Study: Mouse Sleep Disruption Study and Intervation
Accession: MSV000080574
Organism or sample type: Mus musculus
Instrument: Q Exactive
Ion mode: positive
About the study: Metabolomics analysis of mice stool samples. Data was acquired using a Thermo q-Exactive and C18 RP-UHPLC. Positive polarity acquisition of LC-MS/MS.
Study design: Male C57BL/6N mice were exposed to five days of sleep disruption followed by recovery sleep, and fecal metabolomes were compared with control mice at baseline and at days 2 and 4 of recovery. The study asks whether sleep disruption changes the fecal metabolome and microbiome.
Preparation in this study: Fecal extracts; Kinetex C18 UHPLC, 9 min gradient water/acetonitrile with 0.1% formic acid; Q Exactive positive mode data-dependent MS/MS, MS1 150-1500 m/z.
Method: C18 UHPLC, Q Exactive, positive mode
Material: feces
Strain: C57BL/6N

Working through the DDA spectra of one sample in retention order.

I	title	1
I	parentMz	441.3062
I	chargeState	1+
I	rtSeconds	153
- 70.0654 100 "C4H8N+"
- 72.0810 12 "C4H10N+"
- 86.0965 43 "C5H12N+"
- 116.0705 7 "C5H10NO2+"
- 120.0806 15
- 166.0859 6 "C9H12NO2+"
- 183.1490 11 "C10H19N2O+"
- 185.1647 12 "C10H21N2O+"
- 211.1440 6 "C11H19N2O2+"
- 213.1597 7 "C11H21N2O2+"
- 215.1390 47 "C10H19N2O3+"
- 216.1422 5
- 229.1545 98 "C11H21N2O3+"
- 230.1577 12
$$$$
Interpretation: C22H41N4O5+; most likely C22H40N4O5 as [M+H]+. No structure assigned.

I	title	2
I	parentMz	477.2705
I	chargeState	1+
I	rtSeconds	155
- 70.0654 11 "C4H8N+"
- 86.0964 13 "C5H12N+"
- 101.0708 9 "C4H9N2O+"
- 116.0705 78 "C5H10NO2+"
- 117.0739 4
- 120.0806 70
- 121.0840 5
- 187.1439 100 "C9H19N2O2+"
- 188.1474 9
- 215.1390 55 "C10H19N2O3+"
- 216.1424 6
- 263.1385 66 "C14H19N2O3+"
- 264.1418 10
- 362.2071 8 "C19H28N3O4+"
$$$$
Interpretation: C24H37N4O6+; most likely C24H36N4O6 as [M+H]+. No structure assigned.
Candidates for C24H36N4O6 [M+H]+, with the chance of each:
- CCC(C)C(NC(=O)C(N)C(C)O)C(=O)NC(Cc1ccccc1)C(=O)N1CCCC1C(=O)O (in silico), p=19%
- CC(C)CC(NC(=O)C(N)C(C)O)C(=O)NC(Cc1ccccc1)C(=O)N1CCCC1C(=O)O (in silico), p=3%
- none of these, p=78%

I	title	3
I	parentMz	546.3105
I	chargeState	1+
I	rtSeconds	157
- 70.0654 37 "C4H8N+"
- 72.0810 51 "C4H10N+"
- 86.0965 100 "C5H12N+"
- 116.0705 15 "C5H10NO2+"
- 120.0806 24
- 159.0917 21 "C10H11N2+"
- 159.1126 24 "C7H15N2O2+"
- 173.1284 18 "C8H17N2O2+"
- 187.1076 27 "C8H15N2O3+"
- 201.1232 57 "C9H17N2O3+"
- 229.1185 18 "C10H17N2O4+"
- 239.1754 30 "C13H23N2O2+"
- 263.1385 15 "C14H19N2O3+"
- 298.1393 29 "C13H20N3O5+"
$$$$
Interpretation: C24H44N5O9+; most likely C24H43N5O9 as [M+H]+. No structure assigned.

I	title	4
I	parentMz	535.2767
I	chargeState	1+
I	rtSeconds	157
- 70.0654 45 "C4H8N+"
- 72.0810 18 "C4H10N+"
- 86.0602 15 "C4H8NO+"
- 86.0965 91 "C5H12N+"
- 116.0706 92 "C5H10NO2+"
- 120.0807 72
- 132.0655 64 "C5H10NO3+"
- 136.0754 14 "C8H10NO+"
- 159.0916 13 "C10H11N2+"
- 245.1494 100 "C11H21N2O4+"
- 246.1532 12
- 263.1385 79 "C14H19N2O3+"
- 264.1420 17
- 273.1440 59 "C12H21N2O5+"
$$$$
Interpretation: C26H39N4O8+; most likely C26H38N4O8 as [M+H]+. No structure assigned.

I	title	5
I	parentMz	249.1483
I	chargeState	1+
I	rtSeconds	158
- 79.0544 3 "C6H7+"
- 91.0541 3 "C7H7+"
- 107.0855 3 "C8H11+"
- 109.1013 4 "C8H13+"
- 119.0856 3 "C9H11+"
- 130.0649 3
- 131.0853 6 "C10H11+"
- 145.1010 3 "C11H13+"
- 153.1272 3 "C10H17O+ (C5H4O2 lost)"
- 159.0808 3 "C11H11O+ (C4H10O2 lost)"
- 177.0910 30 "C11H13O2+ (C4H8O lost)"
- 178.0942 5
- 231.1375 10 "C15H19O2+ (H2O lost)"
- 249.1483 100 "precursor"
$$$$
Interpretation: Composition C15H21O3+; not identified further.

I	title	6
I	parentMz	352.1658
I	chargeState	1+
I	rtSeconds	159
- 70.0654 10
- 72.0810 4
- 86.0965 8
- 120.0807 19
- 130.0651 33 "C9H8N+ indolylmethyl (quinolinium)"
- 132.0806 22 "C9H10N+"
- 144.0807 40 "C10H10N+"
- 145.0840 4
- 146.0600 10 "C9H8NO+"
- 159.0917 100 "C10H11N2+ tryptophan immonium"
- 160.0951 11
- 170.0599 21 "C11H8NO+"
- 335.1385 35 "C20H19N2O3+ (NH3 lost)"
- 336.1412 9
$$$$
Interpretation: Neutral formula C20H21N3O3 ([M+H]+); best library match Trp-Phe, SMILES N(C(=O)C(N)Cc1c[nH]c2ccccc12)C(Cc1ccccc1)C(=O)O.

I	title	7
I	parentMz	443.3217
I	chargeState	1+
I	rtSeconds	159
- 70.0654 18 "C4H8N+"
- 72.0810 75 "C4H10N+"
- 86.0965 100 "C5H12N+"
- 120.0807 24
- 136.0756 13 "C8H10NO+"
- 171.1491 19 "C9H19N2O+"
- 185.1647 40 "C10H21N2O+"
- 199.1439 15 "C10H19N2O2+"
- 213.1596 35 "C11H21N2O2+"
- 231.1703 26 "C11H23N2O3+"
- 245.1856 12 "C12H25N2O3+"
- 249.1228 7
- 249.1600 6
- 312.2264 5 "C16H30N3O3+"
$$$$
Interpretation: C22H43N4O5+; most likely C22H42N4O5 as [M+H]+. No structure assigned.

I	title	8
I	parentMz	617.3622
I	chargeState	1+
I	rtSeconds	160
- 70.0654 67 "C4H8N+"
- 72.0810 72 "C4H10N+"
- 86.0965 82 "C5H12N+"
- 120.0808 17
- 147.0764 29 "C5H11N2O3+"
- 159.0917 11 "C10H11N2+"
- 173.1281 11 "C8H17N2O2+"
- 215.1390 19 "C10H19N2O3+"
- 229.1544 9 "C11H21N2O3+"
- 233.1675 14
- 244.1290 100 "C10H18N3O4+"
- 245.1317 11
- 261.1594 11 "C15H21N2O2+"
- 272.1236 25 "C11H18N3O5+"
$$$$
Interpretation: C31H49N6O7+; most likely C31H48N6O7 as [M+H]+. No structure assigned.

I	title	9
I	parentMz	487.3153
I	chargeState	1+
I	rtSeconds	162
- 70.0654 19 "C4H8N+"
- 72.0810 11 "C4H10N+"
- 86.0965 100 "C5H12N+"
- 87.0998 5
- 120.0807 9
- 132.1019 7 "C6H14NO2+"
- 143.1179 6 "C7H15N2O+"
- 197.1284 8 "C10H17N2O2+"
- 199.1803 15 "C11H23N2O+"
- 215.1389 9 "C10H19N2O3+"
- 227.1755 6 "C12H23N2O2+"
- 242.1497 7 "C11H20N3O3+"
- 243.1333 20 "C11H19N2O4+"
- 245.1858 9 "C12H25N2O3+"
$$$$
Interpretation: C23H43N4O7+; most likely C23H42N4O7 as [M+H]+. No structure assigned.

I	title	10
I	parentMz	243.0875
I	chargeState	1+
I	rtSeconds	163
- 172.0868 15 "C10H10N3+ (C2HNO2 lost)"
- 173.0905 2
- 174.1024 1
- 190.0973 1
- 198.0658 2 "C11H8N3O+ (CH3NO lost)"
- 200.0816 3 "C11H10N3O+ (HNCO lost)"
- 216.0767 14 "C11H10N3O2+ (HCN lost)"
- 217.0802 2
- 218.0923 1
- 243.0874 100 "precursor"
$$$$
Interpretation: Putatively lumichrome (C12H10N4O2, [M+H]+): Cc1cc2nc3nc(O)nc(O)c3nc2cc1C Regioisomers cannot be ruled out by MS2.

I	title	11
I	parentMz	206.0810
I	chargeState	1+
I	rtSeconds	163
- 146.0599 100 "C9H8NO+ (C2H4O2 lost)"
- 147.0634 11
- 174.0549 12 "C10H8NO2+ (CH4O lost)"
$$$$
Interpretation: C11H12NO3+; most likely C11H11NO3 as [M+H]+. No structure assigned.
Candidates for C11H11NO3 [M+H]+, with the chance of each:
- Methyl oxindole-3-acetate, COC(=O)CC1C(=O)Nc2ccccc21, p=40%
- none of these, p=60%

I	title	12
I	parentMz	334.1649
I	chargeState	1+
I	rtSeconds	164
- 70.0655 9
- 86.0965 7
- 107.0491 27 "C7H7O+"
- 133.0648 48 "C9H9O+"
- 134.0681 5
- 145.0648 9 "C10H9O+"
- 161.0598 5 "C10H9O2+"
- 167.0700 4
- 187.0752 21 "C12H11O2+"
- 188.0796 4
- 205.0859 13 "C12H13O3+"
- 263.1061 15 "C18H15O2+ (H9NO3 lost)"
- 281.1166 100 "C18H17O3+ (2 H2O + NH3 lost)"
- 282.1200 22
$$$$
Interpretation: C18H24NO5+; most likely C18H20O5 as [M+NH4]+. No structure assigned.

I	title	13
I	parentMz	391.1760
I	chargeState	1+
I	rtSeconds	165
- 70.0655 13 "C4H8N+"
- 86.0965 54 "C5H12N+"
- 120.0807 23
- 130.0650 39 "C9H8N+ indolylmethyl (quinolinium)"
- 132.0807 21 "C9H10N+"
- 144.0808 14 "C10H10N+"
- 149.0233 47 "C8H5O3+"
- 159.0917 100 "C10H11N2+ tryptophan immonium"
- 160.0954 11
- 170.0600 30 "C11H8NO+"
- 188.0705 13 "C11H10NO2+"
- 199.1804 14
- 233.1650 10
- 245.0919 55 "C13H13N2O3+"
$$$$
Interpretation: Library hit: H-trp-trp-oh; C22H22N4O3; [M+H]+; OC(=O)C(Cc1c[nH]c2ccccc12)NC(=O)C(N)Cc1c[nH]c2ccccc12.

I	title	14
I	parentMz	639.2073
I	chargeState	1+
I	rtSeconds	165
- 70.0654 98 "C4H8N+"
- 72.0809 32 "C4H10N+"
- 86.0964 100 "C5H12N+"
- 104.0528 27 "C4H10NS+"
- 116.0705 49 "C5H10NO2+"
- 120.0808 94
- 136.0758 28 "C8H10NO+"
- 159.0917 17 "C10H11N2+"
- 215.1390 15 "C10H19N2O3+"
- 229.1558 21 "C11H21N2O3+"
- 230.0770 20
- 263.1381 33 "C14H19N2O3+"
- 444.1385 30
- 639.2023 35 "precursor"
$$$$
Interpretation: Level 4: C24H39N4O12PS | [M+H]+.

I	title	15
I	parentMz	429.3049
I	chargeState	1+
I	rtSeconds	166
- 70.0654 11 "C4H8N+"
- 72.0810 9 "C4H10N+"
- 86.0965 100 "C5H12N+"
- 87.0996 4
- 120.0807 5
- 132.1019 5 "C6H14NO2+"
- 157.1335 27 "C8H17N2O+"
- 185.1284 28 "C9H17N2O2+"
- 199.1806 7 "C11H23N2O+"
- 232.0706 25
- 245.1857 25 "C12H25N2O3+"
- 248.0648 5
- 267.1704 6 "C14H23N2O3+"
- 298.2117 5 "C15H28N3O3+"
$$$$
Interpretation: C21H41N4O5+; most likely C21H40N4O5 as [M+H]+. No structure assigned.

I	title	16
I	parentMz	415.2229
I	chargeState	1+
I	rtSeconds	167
- 70.0654 19 "C4H8N+"
- 72.0810 95 "C4H10N+"
- 86.0965 74 "C5H12N+"
- 107.0490 25 "C7H7O+"
- 137.0595 41 "C8H9O2+"
- 143.1178 14 "C7H15N2O+"
- 179.0702 12 "C10H11O3+"
- 220.1332 100 "C13H18NO2+"
- 221.1366 15
- 237.1596 69 "C13H21N2O2+"
- 250.1434 75 "C14H20NO3+"
- 251.1468 11
- 267.1698 60 "C14H23N2O3+"
- 415.2223 35 "precursor"
$$$$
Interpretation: C23H31N2O5+; most likely C23H30N2O5 as [M+H]+. No structure assigned.
Candidates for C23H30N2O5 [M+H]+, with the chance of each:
- COc1cc(CCC(=O)NCCCCNC(=O)CCc2ccc(O)cc2)ccc1O (in silico), p=21%
- none of these, p=79%

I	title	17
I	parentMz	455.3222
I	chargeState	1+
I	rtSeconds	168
- 70.0654 100 "C4H8N+"
- 72.0810 8 "C4H10N+"
- 86.0965 88 "C5H12N+"
- 116.0706 14 "C5H10NO2+"
- 120.0806 11
- 136.0755 5 "C8H10NO+"
- 183.1490 34 "C10H19N2O+"
- 199.1804 24 "C11H23N2O+"
- 211.1441 24 "C11H19N2O2+"
- 227.1755 19 "C12H23N2O2+"
- 229.1546 85 "C11H21N2O3+"
- 230.1580 10
- 342.2380 8 "C17H32N3O4+"
- 455.3187 8 "precursor"
$$$$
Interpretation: C23H43N4O5+; most likely C23H42N4O5 as [M+H]+. No structure assigned.

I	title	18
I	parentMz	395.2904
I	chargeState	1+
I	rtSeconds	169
- 70.0654 43 "C4H8N+"
- 72.0811 71 "C4H10N+"
- 81.0699 13 "C6H9+"
- 86.0965 59 "C5H12N+"
- 95.0854 13 "C7H11+"
- 116.0703 13 "C5H10NO2+"
- 120.0806 17
- 121.1012 14 "C9H13+"
- 342.2426 22 "C22H32NO2+ (2 H2O + NH3 lost)"
- 359.2694 22 "C22H35N2O2+ (2 H2O lost)"
- 360.2565 11
- 377.2800 100 "C22H37N2O3+ (H2O lost)"
- 378.2835 23
- 395.2908 65 "precursor"
$$$$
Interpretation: C22H39N2O4+; most likely C22H38N2O4 as [M+H]+. No structure assigned.

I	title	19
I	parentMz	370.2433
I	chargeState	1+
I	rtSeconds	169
- 59.0496 77 "C3H7O+"
- 70.0654 25
- 72.0810 9
- 84.0808 4
- 86.0965 24
- 89.0597 5 "C4H9O2+"
- 103.0753 16 "C5H11O2+"
- 116.0707 9
- 117.0908 5 "C6H13O2+"
- 120.0807 12
- 131.0702 100 "C6H11O3+"
- 132.0734 7
- 166.0860 4 "C9H12NO2+"
- 189.1124 5 "C9H17O4+"
$$$$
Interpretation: Composition C16H36NO8+; not identified further.

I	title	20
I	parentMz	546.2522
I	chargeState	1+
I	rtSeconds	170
- 70.0654 42
- 71.0494 59 "C4H7O+"
- 72.0810 18
- 85.0285 100 "C4H5O2+"
- 86.0965 55
- 97.0284 19 "C5H5O2+"
- 105.0334 96 "C7H5O+"
- 120.0806 16
- 127.0389 11 "C6H7O3+"
- 129.0545 60 "C6H9O3+"
- 147.0652 17 "C6H11O4+"
- 159.0914 13
- 249.0753 16 "C13H13O5+"
- 267.0858 69 "C13H15O6+"
$$$$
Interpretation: Composition C25H40NO12+; not identified further.

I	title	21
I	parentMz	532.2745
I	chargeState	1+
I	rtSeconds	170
- 70.0654 21 "C4H8N+"
- 72.0810 31 "C4H10N+"
- 86.0965 40 "C5H12N+"
- 110.0711 8 "C5H8N3+"
- 120.0807 13
- 130.0650 8 "C9H8N+"
- 132.0807 8 "C9H10N+"
- 144.0807 7 "C10H10N+"
- 159.0917 100 "C10H11N2+"
- 160.0950 9
- 187.0869 8 "C11H11N2O+"
- 187.1063 5
- 301.1540 23 "C17H21N2O3+"
- 318.1811 13 "C17H24N3O3+"
$$$$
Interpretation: C26H38N5O7+; most likely C26H37N5O7 as [M+H]+. No structure assigned.
Candidates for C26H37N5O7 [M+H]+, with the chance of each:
- CCC(C)C(NC(=O)C(Cc1c[nH]c2ccccc12)NC(=O)C(CC(=O)O)NC(=O)C(N)C(C)C)C(=O)O (in silico), p=8%
- CC(C)CC(NC(=O)C(Cc1c[nH]c2ccccc12)NC(=O)C(CC(=O)O)NC(=O)C(N)C(C)C)C(=O)O (in silico), p=4%
- none of these, p=88%

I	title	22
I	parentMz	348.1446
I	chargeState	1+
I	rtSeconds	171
- 86.0964 3
- 221.0960 6 "C16H13O+"
- 225.0911 5 "C15H13O2+"
- 249.0905 13 "C17H13O2+ (CH9NO4 lost)"
- 253.0854 5 "C16H13O3+ (C2H9NO3 lost)"
- 267.1010 37 "C17H15O3+ (CH7NO3 lost)"
- 268.1044 7
- 277.0853 4 "C18H13O3+ (H9NO3 lost)"
- 295.0956 100 "C18H15O4+ (2 H2O + NH3 lost)"
- 296.0990 22
- 313.1061 9 "C18H17O5+ (H2O + NH3 lost)"
$$$$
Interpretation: C18H22NO6+; most likely C18H18O6 as [M+NH4]+. No structure assigned.
Candidates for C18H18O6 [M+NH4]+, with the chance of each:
- O=C(O)CCc1ccc(O)c(-c2cc(CCC(=O)O)ccc2O)c1, p=21%
- 2,2-bis(3-hydroxyphenyl)hexanedioic acid, O=C(O)CCCC(C(=O)O)(c1cccc(O)c1)c1cccc(O)c1, p=5%
- none of these, p=74%

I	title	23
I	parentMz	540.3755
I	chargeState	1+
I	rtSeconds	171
- 70.0654 93 "C4H8N+"
- 72.0810 24 "C4H10N+"
- 86.0965 49 "C5H12N+"
- 120.0807 22
- 136.0756 22 "C8H10NO+"
- 169.1336 11 "C9H17N2O+"
- 183.1494 8 "C10H19N2O+"
- 185.1646 33 "C10H21N2O+"
- 197.1283 11 "C10H17N2O2+"
- 213.1596 37 "C11H21N2O2+"
- 215.1392 10 "C10H19N2O3+"
- 229.1546 100 "C11H21N2O3+"
- 230.1582 12
- 328.2221 11 "C16H30N3O4+"
$$$$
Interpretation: C27H50N5O6+; most likely C27H49N5O6 as [M+H]+. No structure assigned.

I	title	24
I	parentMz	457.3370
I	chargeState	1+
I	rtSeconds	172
- 70.0654 22 "C4H8N+"
- 72.0810 23 "C4H10N+"
- 86.0965 100 "C5H12N+"
- 87.0997 8
- 116.0706 5 "C5H10NO2+"
- 185.1647 25 "C10H21N2O+"
- 199.1805 14 "C11H23N2O+"
- 206.1172 6 "C12H16NO2+"
- 213.1597 23 "C11H21N2O2+"
- 227.1756 11 "C12H23N2O2+"
- 229.1547 7 "C11H21N2O3+"
- 230.1580 6
- 231.1710 7 "C11H23N2O3+"
- 245.1856 17 "C12H25N2O3+"
$$$$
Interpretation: Composition C23H45N4O5+; not identified further.

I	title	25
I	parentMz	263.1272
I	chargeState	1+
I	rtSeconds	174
- 79.0544 24 "C6H7+"
- 83.0856 20 "C6H11+"
- 91.0542 30 "C7H7+"
- 93.0698 53 "C7H9+"
- 109.0647 22 "C7H9O+"
- 111.0804 35 "C7H11O+"
- 123.0438 28 "C7H7O2+"
- 125.0597 30 "C7H9O2+"
- 127.0752 51 "C7H11O2+"
- 137.0597 28 "C8H9O2+"
- 139.0753 100 "C8H11O2+"
- 217.1223 54 "C14H17O2+ (CH2O2 lost)"
- 245.1168 27 "C15H17O3+ (H2O lost)"
- 263.1266 53 "precursor"
$$$$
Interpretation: Composition C15H19O4+; not identified further.

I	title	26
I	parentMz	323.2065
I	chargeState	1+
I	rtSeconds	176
- 59.0496 100 "C3H7O+"
- 60.0529 3
- 103.0753 13 "C5H11O2+"
- 117.0909 5 "C6H13O2+"
- 131.0702 68 "C6H11O3+"
- 132.0735 5
$$$$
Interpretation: C15H31O7+; most likely C15H30O7 as [M+H]+. No structure assigned. Class: Organooxygen compounds.
Candidates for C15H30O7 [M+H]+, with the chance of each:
- CC(O)COC(C)COC(C)COC(C)COC(C)C(=O)O (in silico), p=16%
- CC(O)COC(C)COC(C)COC(C)COCCC(=O)O, p=3%
- none of these, p=81%

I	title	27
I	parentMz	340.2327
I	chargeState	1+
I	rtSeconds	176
- 59.0496 85 "C3H7O+"
- 103.0753 16 "C5H11O2+"
- 117.0909 7 "C6H13O2+"
- 131.0702 100 "C6H11O3+"
- 132.0735 7
- 189.1118 4
- 323.2063 6 "C15H31O7+ (NH3 lost)"
$$$$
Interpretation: C15H34NO7+; most likely C15H30O7 as [M+NH4]+. No structure assigned.
Candidates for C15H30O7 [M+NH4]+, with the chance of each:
- CC(O)COC(C)COC(C)COC(C)COC(C)C(=O)O (in silico), p=17%
- none of these, p=83%

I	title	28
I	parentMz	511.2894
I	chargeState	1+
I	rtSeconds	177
- 70.0654 42 "C4H8N+"
- 72.0810 9 "C4H10N+"
- 86.0965 42 "C5H12N+"
- 116.0706 7 "C5H10NO2+"
- 120.0807 9
- 142.0630 10 "C8H9NNa+"
- 213.1233 15 "C10H17N2O3+"
- 229.1545 20 "C11H21N2O3+"
- 301.1519 20
- 368.2311 12
- 398.2064 6
- 414.2362 26
- 415.2383 6
- 511.2887 100 "precursor"
$$$$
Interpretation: C26H40N4NaO5+; most likely C26H40N4O5 as [M+Na]+. No structure assigned.

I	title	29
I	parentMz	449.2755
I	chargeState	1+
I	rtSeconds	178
- 70.0654 24 "C4H8N+"
- 72.0810 8 "C4H10N+"
- 86.0965 100 "C5H12N+"
- 104.0528 6
- 120.0807 71
- 130.0649 6 "C9H8N+"
- 143.1180 16 "C7H15N2O+"
- 159.0917 14 "C10H11N2+"
- 166.0863 7 "C9H12NO2+"
- 170.0601 10 "C11H8NO+"
- 171.1127 13 "C8H15N2O2+"
- 177.1021 6 "C10H13N2O+"
- 279.1696 15 "C15H23N2O3+"
- 290.1320 7
$$$$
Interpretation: C23H37N4O5+; most likely C23H36N4O5 as [M+H]+. No structure assigned.

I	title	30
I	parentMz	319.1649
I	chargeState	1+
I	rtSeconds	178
- 124.0756 5 "C7H10NO+"
- 148.0756 94 "C9H10NO+"
- 149.0789 9
- 166.0863 100 "C9H12NO2+"
- 167.0899 11
- 176.0705 5 "C10H10NO2+"
- 194.0811 55 "C10H12NO3+"
- 195.0847 6
- 231.1496 4 "C14H19N2O+ (C3H4O3 lost)"
- 259.1436 4 "C15H19N2O2+ (C2H4O2 lost)"
- 273.1594 29 "C16H21N2O2+ (CH2O2 lost)"
- 274.1624 6
- 301.1538 19 "C17H21N2O3+ (H2O lost)"
- 302.1567 4
$$$$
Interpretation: C17H23N2O4+; most likely C17H22N2O4 as [M+H]+. No structure assigned.
